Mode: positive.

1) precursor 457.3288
{"peaks": {"95.0858": [36, "C7H11+"], "119.0857": [44, "C9H11+"], "121.1004": [37, "C9H13+"], "133.1005": [45, "C10H13+"], "145.0998": [46, "C11H13+"], "147.1167": [62, "C11H15+"], "159.1166": [73, "C12H15+"], "161.1317": [55, "C12H17+"], "163.1473": [45, "C12H19+"], "173.1317": [46, "C13H17+"], "175.1479": [48, "C13H19+"], "187.1475": [100, "C14H19+"], "189.1632": [46, "C14H21+"], "199.1475": [37, "C15H19+"], "201.1629": [50, "C15H21+"], "227.1785": [59, "C17H23+"], "233.1529": [49, "C15H21O2+"], "439.3181": [52, "C29H43O3+ (loss of H2O)"]}}
Result: C29H45O4+; most likely C29H44O4 as [M+H]+. No structure assigned. tR 5.5 min.
Structure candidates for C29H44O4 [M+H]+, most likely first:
0.17 30-Norhederagenin, C=C1CCC2(C(=O)O)CCC3(C)C(=CCC4C5(C)CCC(O)C(C)(CO)C5CCC43C)C2C1
0.83 something else

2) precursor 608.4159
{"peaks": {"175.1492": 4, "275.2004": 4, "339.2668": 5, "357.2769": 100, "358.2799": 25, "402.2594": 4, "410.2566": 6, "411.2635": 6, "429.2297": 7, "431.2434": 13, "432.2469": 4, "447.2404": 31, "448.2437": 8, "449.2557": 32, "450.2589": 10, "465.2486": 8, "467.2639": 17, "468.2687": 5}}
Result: Not annotated. tR 6.3 min.

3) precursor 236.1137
{"peaks": {"84.0445": [16, "C4H6NO+"], "96.0451": [39, "C5H6NO+"], "97.0271": 8, "98.0600": 22, "98.9755": 13, "108.0452": 6, "109.0289": 7, "110.0602": 7, "126.0549": [50, "C6H8NO2+"], "127.0415": 6, "137.0465": 7, "138.0557": [100, "C7H8NO2+ (loss of C2H10O4)"], "140.0722": 6, "144.0668": [81, "C6H10NO3+ (loss of C3H8O3)"], "145.0731": 7, "150.0573": 11, "168.0669": [7, "C8H10NO3+ (loss of CH8O3)"], "186.0779": [7, "C8H12NO4+ (loss of CH6O2)"]}}
Result: Level 3: C9H17NO6 | [M+H]+ | Methyl 2-acetamido-2-deoxy-beta-D-glucopyranoside or isomer | COC1OC(CO)C(O)C(O)C1NC(C)=O. Belongs to Organic oxygen compounds > Organooxygen compounds. tR 0.4 min.

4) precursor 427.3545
{"peaks": {"95.0859": [31, "C7H11+"], "97.0664": [39, "C6H9O+"], "106.0493": 28, "109.1023": [41, "C8H13+"], "133.1000": [85, "C10H13+"], "135.1190": 52, "145.0593": 44, "145.0996": [46, "C11H13+"], "147.1180": [45, "C11H15+"], "159.1161": [52, "C12H15+"], "161.1299": 39, "173.1303": 38, "175.1498": [100, "C13H19+"], "189.1641": [80, "C14H21+"], "193.1562": 35, "201.1640": [58, "C15H21+"], "205.1591": [63, "C14H21O+"], "215.1781": [37, "C16H23+"]}}
Result: Composition C29H47O2+; not identified further. tR 6.9 min.
Structure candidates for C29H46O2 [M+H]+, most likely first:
0.06 CC1C(=O)CCC2(C)C1CCC1(C)C2CCC2C3C4OCC3(CCC4(C)C)CCC21C
0.04 CC1(C)CCC23CCC4(C)C(CCC5C6(C)CCC(=O)C(C)(C)C6CCC54C)C2C1O3
0.03 CC1(C)CCC2(O)CCC3(C)C(=CCC4C5(C)CCC(=O)C(C)(C)C5CCC43C)C2C1
0.87 something else

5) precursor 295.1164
{"peaks": {"84.0797": [11, "C5H10N+"], "86.0972": [7, "C5H12N+"], "96.0460": [6, "C5H6NO+"], "116.0720": [8, "C5H10NO2+"], "119.0512": 11, "120.0800": [12, "C8H10N+"], "132.0830": 5, "134.0856": 5, "136.0636": 100, "137.0576": 11, "144.0841": 5, "152.0718": [4, "C8H10NO2+"], "162.0419": [22, "C6H4N5O+"], "163.0491": 5, "189.0461": 8, "249.1014": 5}}
Result: C11H15N6O4+; most likely C11H14N6O4 as [M+H]+. No structure assigned. tR 3.0 min.
Structure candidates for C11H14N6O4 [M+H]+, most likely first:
0.21 COC(=O)C(NC(=O)Nc1ncnc2nc[nH]c12)C(C)O (in silico)
0.79 something else

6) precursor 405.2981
{"peaks": {"105.0698": [32, "C8H9+"], "109.1019": [22, "C8H13+"], "131.0851": [23, "C10H11+"], "133.1012": [47, "C10H13+"], "135.1151": [19, "C10H15+"], "145.1004": [30, "C11H13+"], "147.1163": [30, "C11H15+"], "149.1307": [19, "C11H17+"], "159.1154": [74, "C12H15+"], "161.1345": [31, "C12H17+"], "173.1319": [44, "C13H17+"], "199.1469": [22, "C15H19+"], "213.1645": [22, "C16H21+"], "337.2501": [32, "C24H33O+ (loss of CH8O3)"], "355.2630": [26, "C24H35O2+ (loss of CH6O2)"], "369.2756": [100, "C25H37O2+ (loss of 2 H2O)"], "370.2813": 30, "387.2884": [20, "C25H39O3+ (loss of H2O)"]}}
Result: Composition C25H41O4+; not identified further. tR 6.1 min.

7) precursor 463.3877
{"peaks": {"72.0807": [14, "C4H10N+"], "394.3080": 45, "395.3110": 13, "410.3391": [18, "C28H44NO+ (loss of 2 H2O + NH3)"], "411.3353": [24, "C27H43N2O+ (loss of CH8O2)"], "412.3199": 36, "427.3683": [43, "C28H47N2O+ (loss of 2 H2O)"], "428.3552": [71, "C28H46NO2+ (loss of H2O + NH3)"], "429.3510": [22, "C27H45N2O2+ (loss of CH6O)"], "430.3302": 22, "444.3566": 12, "445.3769": [100, "C28H49N2O2+ (loss of H2O)"], "446.3692": 54, "447.3631": [23, "C27H47N2O3+ (loss of CH4)"], "448.3450": 14, "461.2948": 15, "461.3749": 21, "463.3918": [97, "C28H51N2O3+ precursor"]}}
Result: C28H51N2O3+; most likely C28H50N2O3 as [M+H]+. No structure assigned. Class: Steroids and steroid derivatives. tR 4.6 min.
Structure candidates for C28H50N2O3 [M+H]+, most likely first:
0.15 CC(CCC(=O)NCCCCN)C1CCC2C3CC(O)C4CC(O)CCC4(C)C3CCC12C (in silico)
0.85 something else

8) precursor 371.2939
{"peaks": {"95.0859": [50, "C7H11+"], "107.0857": [61, "C8H11+"], "109.1010": [57, "C8H13+"], "119.0852": [61, "C9H11+"], "121.1008": [57, "C9H13+"], "133.1011": [66, "C10H13+"], "135.1165": [81, "C10H15+"], "145.1008": [37, "C11H13+"], "147.1171": [77, "C11H15+"], "149.1327": [70, "C11H17+"], "159.1167": [49, "C12H15+"], "161.1331": [68, "C12H17+"], "175.1489": [43, "C13H19+"], "187.1476": [39, "C14H19+"], "201.1639": [41, "C15H21+"], "215.1801": [49, "C16H23+"], "261.1841": [40, "C17H25O2+"], "371.2936": [100, "C25H39O2+ precursor"]}}
Result: Composition C25H39O2+; not identified further. Class: Steroids and steroid derivatives. tR 7.2 min.

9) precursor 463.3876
{"peaks": {"72.0814": [8, "C4H10N+"], "149.0978": [6, "C10H13O+"], "159.1122": [6, "C7H15N2O2+"], "161.1366": 9, "201.1631": [5, "C15H21+"], "410.3446": [15, "C28H44NO+ (loss of 2 H2O + NH3)"], "411.3446": 8, "426.3338": 13, "427.3665": [35, "C28H47N2O+ (loss of 2 H2O)"], "428.3551": [21, "C28H46NO2+ (loss of H2O + NH3)"], "429.3506": [6, "C27H45N2O2+ (loss of CH6O)"], "443.3622": 32, "444.3593": 6, "445.3770": [71, "C28H49N2O2+ (loss of H2O)"], "446.3739": 30, "447.3647": 15, "461.3723": 43, "463.3884": [100, "C28H51N2O3+ precursor"]}}
Result: Best formula C28H50N2O3 as [M+H]+; not identified further. tR 5.0 min.

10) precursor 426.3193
{"peaks": {"107.0856": [4, "C8H11+"], "133.1008": [5, "C10H13+"], "145.0995": [5, "C11H13+"], "147.1153": [5, "C11H15+"], "159.1158": [5, "C12H15+"], "161.1338": [4, "C12H17+"], "199.1490": [6, "C15H19+"], "213.1636": [10, "C16H21+"], "227.1796": [5, "C17H23+"], "245.1542": 6, "247.1687": 5, "273.1829": 3, "337.2494": [4, "C24H33O+ (loss of H11NO4)"], "355.2618": [100, "C24H35O2+ (loss of H9NO3)"], "356.2655": 29, "357.2670": 4, "373.2732": [9, "C24H37O3+ (loss of 2 H2O + NH3)"], "411.2176": 5}}
Result: Tentative: cholic acid (C24H40O5, [M+NH4]+), CC(CCC(=O)O)C1CCC2C3C(O)CC4CC(O)CCC4(C)C3CC(O)C12C, or a close isomer. Compound class: Steroids and steroid derivatives. tR 5.5 min.

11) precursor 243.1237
{"peaks": {"91.0554": [23, "C7H7+"], "95.0839": [6, "C7H11+"], "105.0706": [12, "C8H9+"], "107.0845": [7, "C8H11+"], "109.1017": [7, "C8H13+"], "117.0694": [10, "C9H9+"], "119.0855": [100, "C9H11+"], "120.0884": 10, "121.1000": [6, "C9H13+"], "125.0618": 11, "133.1018": [26, "C10H13+"], "137.0966": [61, "C9H13O+"], "147.0806": [11, "C10H11O+ (loss of C2H8O4)"], "151.1138": 7, "161.0976": [27, "C11H13O+ (loss of CH6O4)"], "163.1110": [8, "C11H15O+ (loss of CH4O4)"], "165.0910": [18, "C10H13O2+ (loss of C2H6O3)"], "179.1074": [15, "C11H15O2+ (loss of CH2O2 + H2O)"]}}
Result: C12H19O5+; most likely C12H18O5 as [M+H]+. No structure assigned. tR 3.5 min.

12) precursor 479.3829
{"peaks": {"72.0804": [6, "C4H10N+"], "89.1074": [2, "C4H13N2+"], "159.1167": [2, "C12H15+"], "161.1338": [3, "C12H17+"], "319.2443": 2, "408.3232": 6, "409.3304": [3, "C25H45O4+ (loss of C3H6N2)"], "425.3513": [8, "C28H45N2O+ (loss of 3 H2O)"], "426.3365": [10, "C28H44NO2+ (loss of 2 H2O + NH3)"], "427.3419": 3, "443.3639": [19, "C28H47N2O2+ (loss of 2 H2O)"], "444.3502": [17, "C28H46NO3+ (loss of H2O + NH3)"], "445.3512": 5, "461.3723": [28, "C28H49N2O3+ (loss of H2O)"], "462.3594": [45, "C28H48NO4+ (loss of NH3)"], "463.3604": 15, "477.3697": 3, "479.3832": [100, "C28H51N2O4+ precursor"]}}
Result: Composition C28H51N2O4+; not identified further. Class: Steroids and steroid derivatives. tR 4.3 min.

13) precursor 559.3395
{"peaks": {"319.2439": 2, "337.2560": 4, "408.3265": [15, "C25H46NOS+"], "409.3326": 6, "425.3521": 47, "426.3537": 17, "427.3516": 3, "443.3622": 55, "444.3647": 22, "445.3667": 3, "461.3722": [100, "C28H49N2O3+ (loss of H2O4S)"], "462.3764": 31, "463.3797": 6, "479.3839": [17, "C28H51N2O4+ (loss of SO3)"], "480.3906": 7, "557.2988": 3, "557.3930": 5, "559.3378": [3, "C28H51N2O7S+ precursor"]}}
Result: C28H51N2O7S+; most likely C28H50N2O7S as [M+H]+. No structure assigned. Class: Steroids and steroid derivatives. tR 4.5 min.
Structure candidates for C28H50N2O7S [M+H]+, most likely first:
0.17 CC(CCC(=O)NCCCCN)C1CCC2C3C(O)CC4CC(OS(=O)(=O)O)CCC4(C)C3CC(O)C12C (in silico)
0.04 CC(CCC(=O)NCCCCN)C1CCC2C3C(O)CC4CC(O)CCC4(C)C3CC(OS(=O)(=O)O)C12C (in silico)
0.03 CC(CCC(=O)NCCCCN)C1CCC2C3C(OS(=O)(=O)O)CC4CC(O)CCC4(C)C3CC(O)C12C (in silico)
0.76 something else

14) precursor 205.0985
{"peaks": {"91.0539": [13, "C7H7+"], "115.0545": [30, "C9H7+ (loss of C2H6N2O2)"], "117.0675": [12, "C4H9N2O2+ (loss of C7H4)"], "118.0648": [98, "C8H8N+ (loss of C3H5NO2)"], "130.0654": [24, "C9H8N+ (loss of C2H5NO2)"], "132.0813": [42, "C9H10N+ (loss of C2H3NO2)"], "142.0659": [27, "C10H8N+ (loss of CH5NO2)"], "143.0735": 50, "144.0812": [55, "C10H10N+ (loss of CH3NO2)"], "146.0611": [100, "C9H8NO+ (loss of C2H5NO)"], "147.0643": 11, "155.0602": [9, "C10H7N2+ (loss of CH6O2)"], "156.9747": 8, "159.0937": [20, "C10H11N2+ (loss of CH2O2)"], "170.0611": [28, "C11H8NO+ (loss of H2O + NH3)"], "174.9851": 27, "184.9709": 12, "188.0742": 10}}
Result: C11H13N2O2+; most likely C11H12N2O2 as [M+H]+. No structure assigned. tR 2.1 min.
Structure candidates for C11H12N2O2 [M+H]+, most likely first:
0.22 Tryptophan, NC(Cc1c[nH]c2ccccc12)C(=O)O
0.78 something else

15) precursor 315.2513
{"peaks": {"67.0543": [30, "C5H7+"], "81.0697": [66, "C6H9+"], "93.0693": [35, "C7H9+"], "95.0852": [100, "C7H11+"], "107.0848": [44, "C8H11+"], "109.1007": [75, "C8H13+"], "119.0851": [27, "C9H11+"], "121.1002": [62, "C9H13+"], "123.1171": [32, "C9H15+"], "133.1003": [35, "C10H13+"], "135.1165": [41, "C10H15+"], "145.1023": [26, "C11H13+"], "147.1169": [36, "C11H15+"], "159.1179": [31, "C12H15+"], "222.1271": 27, "231.1315": 37, "240.1369": 35, "279.2309": [42, "C18H31O2+ (loss of 2 H2O)"]}}
Result: Tentative composition C18H35O4+. This ion alone may not settle the call. tR 5.9 min.

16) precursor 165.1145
{"peaks": {"66.0351": [10, "C4H4N+ (loss of C4H9N3)"], "83.0611": [5, "C4H7N2+ (loss of C4H6N2)"], "107.0610": [100, "C6H7N2+ (loss of C2H6N2)"], "123.0914": [4, "C7H11N2+ (loss of CH2N2)"], "124.0881": [62, "C6H10N3+ (loss of C2H3N)"], "148.0865": [14, "C8H10N3+ (loss of NH3)"], "163.1005": 5, "165.1159": 3}}
Result: Composition C8H13N4+; not identified further. tR 12.2 min.

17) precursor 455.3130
{"peaks": {"121.1003": [25, "C9H13+"], "135.1173": [28, "C10H15+"], "145.1010": [47, "C11H13+"], "147.1156": [30, "C11H15+"], "159.1169": [100, "C12H15+"], "161.1325": [35, "C12H17+"], "163.1495": [35, "C12H19+"], "173.1330": [45, "C13H17+"], "175.1480": [47, "C13H19+"], "185.1327": [42, "C14H17+"], "187.1476": [51, "C14H19+"], "189.1636": [29, "C14H21+"], "199.1475": [24, "C15H19+"], "201.1635": [37, "C15H21+"], "203.1426": [35, "C14H19O+"], "205.1570": [26, "C14H21O+"], "271.1662": 25, "437.3028": [36, "C29H41O3+ (loss of H2O)"]}}
Result: Composition C29H43O4+; not identified further. tR 5.4 min.

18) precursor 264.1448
{"peaks": {"84.0823": [4, "C5H10N+"], "86.0953": [10, "C5H12N+"], "87.0322": 9, "98.0964": [10, "C6H12N+"], "114.0563": 5, "128.1068": [11, "C7H14NO+"], "131.0572": 17, "132.1026": [6, "C6H14NO2+"], "140.1057": [4, "C8H14NO+"], "144.0670": 3, "164.1071": [4, "C10H14NO+"], "182.1191": [20, "C10H16NO2+ (loss of CH6O4)"], "200.1288": [100, "C10H18NO3+ (loss of CH2O2 + H2O)"], "201.1317": 6, "218.1400": [7, "C10H20NO4+ (loss of CH2O2)"], "228.1231": [17, "C11H18NO4+ (loss of 2 H2O)"], "234.9541": 3, "246.1335": [15, "C11H20NO5+ (loss of H2O)"]}}
Result: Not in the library, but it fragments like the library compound (CC(C)(C)C(N)C(=O)OCC(=O)C(O)C(O)C(O)CO) offset by -30.0106 = -CH2O. Ion C11H22NO6+, neutral C11H21NO6. The link is tentative. tR 0.5 min.

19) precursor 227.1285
{"peaks": {"79.0531": [10, "C6H7+"], "81.0704": [9, "C6H9+"], "93.0689": [8, "C7H9+"], "105.0700": [10, "C8H9+"], "107.0848": [8, "C8H11+"], "119.0866": [20, "C9H11+"], "121.0647": [19, "C8H9O+"], "121.1009": [100, "C9H13+"], "130.0295": 7, "131.0860": [12, "C10H11+ (loss of C2H8O4)"], "135.1176": [28, "C10H15+ (loss of C2H4O4)"], "145.1011": [27, "C11H13+ (loss of CH6O4)"], "149.0985": 17, "156.9756": 11, "163.1124": [41, "C11H15O+ (loss of CH2O2 + H2O)"], "174.9854": 23, "184.9683": 17, "223.0288": 15}}
Result: C12H19O4+; most likely C12H18O4 as [M+H]+. No structure assigned. tR 3.4 min.
Structure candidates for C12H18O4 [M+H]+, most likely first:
0.16 12-hydroxyjasmonic acid, O=C(O)CC1CCC(=O)C1CC=CCCO
0.10 5-[4-(5-oxooxolan-2-yl)butyl]oxolan-2-one, O=C1CCC(CCCCC2CCC(=O)O2)O1
0.03 3-(2-oxo-1-oxaspiro[4.5]decan-4-yl)propanoic acid, O=C(O)CCC1CC(=O)OC12CCCCC2
0.71 something else

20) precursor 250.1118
{"peaks": {"93.0699": 4, "133.0510": 3, "134.0460": [35, "C5H4N5+"], "147.1043": 4, "152.0581": 6, "165.0236": [13, "C6H5N4S+ (loss of C5H11N)"], "167.0245": 5, "174.9875": 3, "182.0495": [100, "C6H8N5S+ (loss of C5H8)"], "183.0513": 7, "184.0471": 3, "189.1172": 5, "191.0972": 3, "194.0487": 4, "204.1397": 9}}
Result: C11H16N5S+; most likely C11H15N5S as [M+H]+. No structure assigned. Class: Imidazopyrimidines. tR 4.8 min.
Structure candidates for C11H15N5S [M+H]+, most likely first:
0.34 N-(3-methylbut-2-enyl)-2-methylsulfanyl-7H-purin-6-amine, CSc1nc(NCC=C(C)C)c2[nH]cnc2n1
0.66 something else

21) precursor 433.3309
{"peaks": {"133.1013": [5, "C10H13+"], "147.1183": [21, "C11H15+"], "159.1176": [5, "C12H15+"], "161.1334": [13, "C12H17+"], "173.1321": [5, "C13H17+"], "255.2108": [95, "C19H27+"], "256.2155": 17, "273.2228": [100, "C19H29O+"], "274.2248": 24, "357.2817": [10, "C24H37O2+ (loss of C3H8O2)"], "415.3208": [18, "C27H43O3+ (loss of H2O)"], "416.3272": 7, "430.3095": 7}}
Result: Composition C27H45O4+; not identified further. tR 7.3 min.

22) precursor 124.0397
{"peaks": {"78.0339": [47, "C5H4N+ (loss of CH2O2)"], "79.0414": 11, "80.0499": [72, "C5H6N+ (loss of CO2)"], "81.0512": 4, "96.0447": [33, "C5H6NO+ (loss of CO)"], "97.0475": 3, "106.0305": [5, "C6H4NO+ (loss of H2O)"], "122.0234": 3, "124.0399": [100, "C6H6NO2+ precursor"]}}
Result: nicotinic acid, C6H5NO2, [M+H]+, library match (level 2). SMILES O=C(O)c1cccnc1 Could also be Isonicotinic acid (O=C(O)c1ccncc1). (Organoheterocyclic compounds / Pyridines and derivatives). tR 0.4 min.

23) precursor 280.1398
{"peaks": {"84.0811": [23, "C5H10N+"], "87.0316": 14, "98.9757": 15, "114.0554": [9, "C5H8NO2+"], "127.0377": [11, "C6H7O3+"], "130.0859": [14, "C6H12NO2+"], "131.0582": 10, "133.0319": 22, "136.0644": 10, "138.0559": [13, "C7H8NO2+"], "154.0880": [10, "C8H12NO2+"], "161.0695": 18, "170.0823": [13, "C8H12NO3+"], "196.0962": [18, "C10H14NO3+ (loss of CH8O4)"], "198.1124": [40, "C10H16NO3+ (loss of CH6O4)"], "216.1238": [100, "C10H18NO4+ (loss of CH2O2 + H2O)"], "244.1186": [42, "C11H18NO5+ (loss of 2 H2O)"], "262.1288": [45, "C11H20NO6+ (loss of H2O)"]}}
Result: C11H22NO7+; most likely C11H21NO7 as [M+H]+. No structure assigned. Class: Carboxylic acids and derivatives. tR 0.4 min.
Structure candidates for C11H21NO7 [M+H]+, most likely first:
0.22 CC(C)C(NCC(=O)C(O)C(O)C(O)CO)C(=O)O
0.20 N-(1-Deoxy-1-fructosyl)valine, CC(C)C(NCC1(O)OC(CO)C(O)C1O)C(=O)O
0.19 N-(1-deoxy-fructopyranos-1-yl)-valine betaine, CC(C)C(NCC1(O)OCC(O)C(O)C1O)C(=O)O
0.08 CC(C)C(NC(C=O)C(O)C(O)C(O)CO)C(=O)O
0.31 something else

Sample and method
Sample origin: Mus musculus
Instrument: maXis
Preparation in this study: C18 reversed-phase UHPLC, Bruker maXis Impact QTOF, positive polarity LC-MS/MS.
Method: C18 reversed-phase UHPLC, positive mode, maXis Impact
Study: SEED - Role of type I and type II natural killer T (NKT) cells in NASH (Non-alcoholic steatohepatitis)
